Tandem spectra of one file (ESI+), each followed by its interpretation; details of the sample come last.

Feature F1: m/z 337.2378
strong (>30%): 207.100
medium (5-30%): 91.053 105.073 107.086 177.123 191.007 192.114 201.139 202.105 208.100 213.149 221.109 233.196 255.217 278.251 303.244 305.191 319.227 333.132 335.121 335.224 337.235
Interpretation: Composition C20H33O4+; not identified further. Observed at 7.3 min.
Annotated peaks: 91.053 C7H7+ | 107.086 C8H11+ | 207.100 C12H15O3+ | 213.149 C12H21O3+ | 319.227 C20H31O3+ (loss of H2O) | 337.235 C20H33O4+ (precursor)

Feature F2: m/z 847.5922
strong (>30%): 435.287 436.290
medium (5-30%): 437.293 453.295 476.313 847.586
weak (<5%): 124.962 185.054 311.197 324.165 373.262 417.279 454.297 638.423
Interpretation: Composition C54H80NaO6+; not identified further. Observed at 8.9 min.

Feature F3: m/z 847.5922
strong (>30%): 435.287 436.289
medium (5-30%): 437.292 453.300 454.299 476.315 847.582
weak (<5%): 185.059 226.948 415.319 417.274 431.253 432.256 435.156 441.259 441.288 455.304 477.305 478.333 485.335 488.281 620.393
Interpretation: Composition C54H80NaO6+; not identified further. Observed at 8.9 min.

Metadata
Organism: Cyanobacteria
MS platform: maXis
Preparation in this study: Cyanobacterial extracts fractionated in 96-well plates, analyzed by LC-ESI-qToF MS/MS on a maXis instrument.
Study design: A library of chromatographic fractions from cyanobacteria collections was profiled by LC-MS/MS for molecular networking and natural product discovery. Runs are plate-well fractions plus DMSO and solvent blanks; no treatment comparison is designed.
This injection: method: LC-ESI-qToF MS/MS, maXis
Project: Cyanobacteria
